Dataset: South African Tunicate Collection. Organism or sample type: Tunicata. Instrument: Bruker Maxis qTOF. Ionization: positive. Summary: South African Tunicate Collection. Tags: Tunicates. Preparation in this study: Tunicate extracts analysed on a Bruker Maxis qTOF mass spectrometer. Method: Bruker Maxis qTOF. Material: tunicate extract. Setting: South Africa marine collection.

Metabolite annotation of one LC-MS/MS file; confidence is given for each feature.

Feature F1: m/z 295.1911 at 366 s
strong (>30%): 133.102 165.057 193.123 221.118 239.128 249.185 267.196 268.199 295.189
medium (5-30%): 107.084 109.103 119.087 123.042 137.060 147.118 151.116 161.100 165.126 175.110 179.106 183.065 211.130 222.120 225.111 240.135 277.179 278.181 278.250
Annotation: Ion formula C17H27O4+; adduct and structure open.
Annotated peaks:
- 133.102 C10H13+
- 137.060 C8H9O2+
- 147.118 C11H15+
- 179.106 C11H15O2+
- 183.065 C9H11O4+
- 193.123 C12H17O2+
- 221.118 C13H17O3+ (C4H10O lost)
- 225.111 C12H17O4+ (C5H10 lost)
- 239.128 C13H19O4+ (C4H8 lost)
- 249.185 C16H25O2+ (CH2O2 lost)
- 267.196 C16H27O3+ (CO lost)
- 277.179 C17H25O3+ (H2O lost)
- 295.189 precursor

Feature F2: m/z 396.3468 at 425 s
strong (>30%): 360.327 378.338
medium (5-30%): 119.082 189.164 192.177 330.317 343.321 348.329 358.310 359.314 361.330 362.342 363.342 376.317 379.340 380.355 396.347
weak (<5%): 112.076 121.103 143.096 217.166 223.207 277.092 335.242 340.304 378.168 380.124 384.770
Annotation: Ion formula C24H46NO3+; adduct and structure open.
Annotated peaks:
- 112.076 C6H10NO+
- 189.164 C14H21+
- 223.207 C15H27O+
- 330.317 C23H40N+ (CH6O3 lost)
- 343.321 C21H43O3+ (C3H3N lost)
- 348.329 C23H42NO+ (CH4O2 lost)
- 360.327 C24H42NO+ (2 H2O lost)
- 378.338 C24H44NO2+ (H2O lost)
- 396.347 precursor

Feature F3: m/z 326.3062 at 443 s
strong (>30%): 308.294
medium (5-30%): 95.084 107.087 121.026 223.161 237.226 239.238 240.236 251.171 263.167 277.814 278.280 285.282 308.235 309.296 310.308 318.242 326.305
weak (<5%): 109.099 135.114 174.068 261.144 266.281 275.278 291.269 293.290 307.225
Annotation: Ion formula C20H40NO2+; adduct and structure open.
Annotated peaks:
- 239.238 C16H31O+ (C4H9NO lost)
- 291.269 C20H35O+ (H2O + NH3 lost)
- 308.294 C20H38NO+ (H2O lost)
- 326.305 precursor

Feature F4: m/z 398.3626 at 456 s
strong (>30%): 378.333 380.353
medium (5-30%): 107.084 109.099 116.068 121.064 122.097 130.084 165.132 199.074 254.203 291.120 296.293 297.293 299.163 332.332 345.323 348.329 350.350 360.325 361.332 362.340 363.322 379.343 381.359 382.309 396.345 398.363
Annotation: Ion formula C24H48NO3+; adduct and structure open.
Annotated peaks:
- 121.064 C8H9O+
- 122.097 C8H12N+
- 296.293 C19H38NO+
- 332.332 C23H42N+ (CH6O3 lost)
- 348.329 C23H42NO+ (CH6O2 lost)
- 362.340 C24H44NO+ (2 H2O lost)
- 380.353 C24H46NO2+ (H2O lost)
- 398.363 precursor

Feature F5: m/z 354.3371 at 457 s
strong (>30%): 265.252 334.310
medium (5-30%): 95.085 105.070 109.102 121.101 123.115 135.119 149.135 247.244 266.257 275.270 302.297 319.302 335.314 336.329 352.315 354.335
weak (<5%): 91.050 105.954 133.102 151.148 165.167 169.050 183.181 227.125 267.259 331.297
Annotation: Ion formula C22H44NO2+; adduct and structure open.
Annotated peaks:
- 95.085 C7H11+
- 105.070 C8H9+
- 109.102 C8H13+
- 121.101 C9H13+
- 133.102 C10H13+
- 151.148 C11H19+
- 265.252 C18H33O+ (C4H11NO lost)
- 319.302 C22H39O+ (H2O + NH3 lost)
- 336.329 C22H42NO+ (H2O lost)
- 354.335 precursor

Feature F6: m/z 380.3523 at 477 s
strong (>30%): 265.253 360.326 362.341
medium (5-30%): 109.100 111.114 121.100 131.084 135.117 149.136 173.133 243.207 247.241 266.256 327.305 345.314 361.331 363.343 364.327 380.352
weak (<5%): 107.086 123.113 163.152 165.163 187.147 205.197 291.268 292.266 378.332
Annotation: Level 4: C24H46NO2+.
Annotated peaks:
- 107.086 C8H11+
- 109.100 C8H13+
- 135.117 C10H15+
- 165.163 C12H21+
- 173.133 C13H17+
- 187.147 C14H19+
- 205.197 C15H25+
- 247.241 C18H31+
- 265.253 C18H33O+
- 291.268 C20H35O+ (C4H11NO lost)
- 292.266 C19H34NO+ (C5H12O lost)
- 327.305 C24H39+ (2 H2O + NH3 lost)
- 345.314 C24H41O+ (H2O + NH3 lost)
- 362.341 C24H44NO+ (H2O lost)
- 380.352 precursor

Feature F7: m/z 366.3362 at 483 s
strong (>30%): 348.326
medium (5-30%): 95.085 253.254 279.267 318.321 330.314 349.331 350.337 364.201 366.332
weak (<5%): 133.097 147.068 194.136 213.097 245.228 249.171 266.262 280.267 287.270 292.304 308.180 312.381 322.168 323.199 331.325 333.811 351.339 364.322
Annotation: Ion formula C23H44NO2+; adduct and structure open.
Annotated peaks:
- 95.085 C7H11+
- 253.254 C17H33O+
- 279.267 C19H35O+ (C4H9NO lost)
- 330.314 C23H40N+ (2 H2O lost)
- 348.326 C23H42NO+ (H2O lost)

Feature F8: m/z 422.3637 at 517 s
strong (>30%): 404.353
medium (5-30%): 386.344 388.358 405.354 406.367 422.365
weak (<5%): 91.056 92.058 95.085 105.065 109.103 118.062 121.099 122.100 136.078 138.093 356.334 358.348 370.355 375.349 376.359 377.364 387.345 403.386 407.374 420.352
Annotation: Likely formula C26H47NO3 ([M+H]+, ion C26H48NO3+).
Annotated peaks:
- 358.348 C25H44N+ (CH2O2 + H2O lost)
- 386.344 C26H44NO+ (2 H2O lost)
- 404.353 C26H46NO2+ (H2O lost)
- 422.365 precursor

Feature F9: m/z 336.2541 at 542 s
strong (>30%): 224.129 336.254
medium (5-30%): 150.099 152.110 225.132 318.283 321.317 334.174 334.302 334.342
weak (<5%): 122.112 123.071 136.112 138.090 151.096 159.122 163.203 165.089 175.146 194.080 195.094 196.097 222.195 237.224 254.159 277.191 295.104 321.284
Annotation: Ion formula C20H34NO3+; adduct and structure open.
Annotated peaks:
- 136.112 C9H14N+
- 194.080 C10H12NO3+
- 196.097 C10H14NO3+
- 224.129 C12H18NO3+
- 237.224 C16H29O+ (C4H5NO2 lost)
- 336.254 precursor

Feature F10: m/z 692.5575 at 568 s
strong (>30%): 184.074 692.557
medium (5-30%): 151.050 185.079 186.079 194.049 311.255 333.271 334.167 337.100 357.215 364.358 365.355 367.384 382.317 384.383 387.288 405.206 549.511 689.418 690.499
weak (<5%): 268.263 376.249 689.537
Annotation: ether phosphatidylcholine; PC O-30:0; C38H78NO7P; [M+H]+.
Annotated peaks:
- 184.074 C5H15NO4P+
- 268.263 C17H34NO+
- 364.358 C24H46NO+
- 384.383 C24H50NO2+
- 692.557 precursor

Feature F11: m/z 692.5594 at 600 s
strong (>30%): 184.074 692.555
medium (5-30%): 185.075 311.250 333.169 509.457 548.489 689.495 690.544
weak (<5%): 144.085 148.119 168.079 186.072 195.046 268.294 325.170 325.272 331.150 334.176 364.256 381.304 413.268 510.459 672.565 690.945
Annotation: ether phosphatidylcholine; PC O-30:0; C38H78NO7P; [M+H]+.
Annotated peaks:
- 184.074 C5H15NO4P+
- 334.176 C15H29NO5P+
- 509.457 C32H61O4+
- 692.555 precursor

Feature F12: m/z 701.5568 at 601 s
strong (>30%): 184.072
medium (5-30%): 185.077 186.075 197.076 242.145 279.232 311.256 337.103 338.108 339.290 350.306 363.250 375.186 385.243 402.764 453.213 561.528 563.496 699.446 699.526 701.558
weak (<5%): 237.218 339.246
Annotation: [M+H]+ of SM 34:2;O2, C39H77N2O6P (rule-based lipid annotation).
Annotated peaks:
- 184.072 C5H15NO4P+
- 279.232 C18H31O2+
- 311.256 C19H35O3+
- 350.306 C22H40NO2+
- 701.558 precursor

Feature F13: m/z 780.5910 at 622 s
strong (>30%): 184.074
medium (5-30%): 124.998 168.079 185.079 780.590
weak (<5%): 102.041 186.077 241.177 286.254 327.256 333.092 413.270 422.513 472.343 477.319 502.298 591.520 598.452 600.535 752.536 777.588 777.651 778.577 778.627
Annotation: Ion formula C45H83NO7P+; adduct and structure open. Likely class: Glycerophospholipids.
Annotated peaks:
- 168.079 C5H15NO3P+
- 184.074 C5H15NO4P+
- 780.590 precursor

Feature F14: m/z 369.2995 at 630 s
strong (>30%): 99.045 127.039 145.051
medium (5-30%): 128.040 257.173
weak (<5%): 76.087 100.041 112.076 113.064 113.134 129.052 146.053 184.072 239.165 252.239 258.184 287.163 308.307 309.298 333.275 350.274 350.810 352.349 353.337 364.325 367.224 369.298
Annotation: Likely formula C22H40O4 ([M+H]+, ion C22H41O4+).
Annotated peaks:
- 99.045 C5H7O2+
- 127.039 C6H7O3+
- 145.051 C6H9O4+
- 239.165 C14H23O3+
- 257.173 C14H25O4+
- 369.298 precursor

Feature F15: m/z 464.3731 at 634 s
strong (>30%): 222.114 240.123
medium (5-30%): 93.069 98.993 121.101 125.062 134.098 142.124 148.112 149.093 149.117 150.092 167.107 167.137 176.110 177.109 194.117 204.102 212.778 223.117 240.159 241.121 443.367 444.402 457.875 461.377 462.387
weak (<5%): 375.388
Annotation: Ion formula C28H50NO4+; adduct and structure open.
Annotated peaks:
- 93.069 C7H9+
- 121.101 C9H13+
- 142.124 C8H16NO+
- 148.112 C10H14N+
- 149.117 C7H17O3+
- 150.092 C9H12NO+
- 167.107 C10H15O2+
- 194.117 C11H16NO2+
- 204.102 C12H14NO2+
- 222.114 C12H16NO3+
- 240.123 C12H18NO4+
- 240.159 C13H22NO3+
- 241.121 C16H17O2+

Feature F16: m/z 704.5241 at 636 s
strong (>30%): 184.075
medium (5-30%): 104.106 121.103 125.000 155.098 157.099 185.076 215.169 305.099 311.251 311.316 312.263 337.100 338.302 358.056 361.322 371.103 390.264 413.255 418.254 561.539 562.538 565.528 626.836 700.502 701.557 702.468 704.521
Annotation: phosphatidylcholine; PC 30:1; C38H74NO8P; [M+H]+.
Annotated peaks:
- 125.000 C2H6O4P+
- 704.521 precursor

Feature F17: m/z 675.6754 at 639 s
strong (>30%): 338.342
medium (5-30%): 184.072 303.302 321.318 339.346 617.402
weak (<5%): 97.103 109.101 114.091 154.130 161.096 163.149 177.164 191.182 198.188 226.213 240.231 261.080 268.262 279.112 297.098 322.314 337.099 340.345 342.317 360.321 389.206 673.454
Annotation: Ion formula C44H87N2O2+; adduct and structure open. Likely class: Fatty Acyls.
Annotated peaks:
- 303.302 C17H39N2O2+
- 321.318 C22H41O+
- 338.342 C22H44NO+

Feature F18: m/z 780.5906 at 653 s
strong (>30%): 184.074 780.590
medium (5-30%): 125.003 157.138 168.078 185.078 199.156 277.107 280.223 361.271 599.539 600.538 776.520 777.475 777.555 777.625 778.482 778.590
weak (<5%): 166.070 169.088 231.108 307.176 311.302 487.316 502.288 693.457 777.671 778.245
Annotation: Ion formula C45H83NO7P+; adduct and structure open.
Annotated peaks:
- 168.078 C5H15NO3P+
- 184.074 C5H15NO4P+
- 487.316 C26H48O6P+
- 599.539 C40H71O3+
- 600.538 C39H70NO3+
- 780.590 precursor

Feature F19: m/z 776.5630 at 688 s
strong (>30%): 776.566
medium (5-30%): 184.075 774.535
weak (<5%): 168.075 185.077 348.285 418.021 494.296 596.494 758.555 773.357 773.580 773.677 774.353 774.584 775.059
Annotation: Formula only (level 4): ion C45H79NO7P+; adduct uncertain.
Annotated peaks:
- 758.555 C45H77NO6P+ (H2O lost)
- 776.566 precursor

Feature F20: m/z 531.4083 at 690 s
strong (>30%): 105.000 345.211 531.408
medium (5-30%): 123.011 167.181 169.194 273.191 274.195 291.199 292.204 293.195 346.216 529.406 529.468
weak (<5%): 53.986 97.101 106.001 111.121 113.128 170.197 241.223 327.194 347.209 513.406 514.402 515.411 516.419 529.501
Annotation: [M+H]+ of C30H58O5S; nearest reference CCCCCCCCCCCCOC(=O)CCSCCC(=O)OCCCCCCC(O)CCCCC, or a close isomer. Chain, branch and double-bond positions are not determined.
Annotated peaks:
- 97.101 C7H13+
- 105.000 C3H5O2S+
- 123.011 C3H7O3S+
- 167.181 C12H23+
- 273.191 C15H29O2S+
- 291.199 C15H31O3S+
- 345.211 C18H33O4S+
- 531.408 precursor

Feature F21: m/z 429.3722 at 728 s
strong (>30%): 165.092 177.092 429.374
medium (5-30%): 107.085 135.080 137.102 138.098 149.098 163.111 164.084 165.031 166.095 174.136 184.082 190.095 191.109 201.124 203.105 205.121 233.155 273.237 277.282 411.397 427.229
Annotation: Ion formula C29H49O2+; adduct and structure open.
Annotated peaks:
- 107.085 C8H11+
- 135.080 C9H11O+
- 149.098 C10H13O+
- 163.111 C11H15O+
- 165.092 C10H13O2+
- 177.092 C11H13O2+
- 205.121 C13H17O2+
- 233.155 C15H21O2+
- 429.374 precursor
Candidates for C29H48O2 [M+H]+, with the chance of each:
- 30% Cc1c(C)c2c(c(C)c1O)CCC(C)(C=CCC(C)CCCC(C)CCCC(C)C)O2
- 5% C=C(C)C(CCC(C)CCCC(C)C)CCC1(C)CCc2c(C)c(O)c(C)c(C)c2O1
- 4% CC(=CCC1=C(C)C(=O)C(C)=C(C)C1=O)CCCC(C)CCCC(C)CCCC(C)C
- 61% none of these
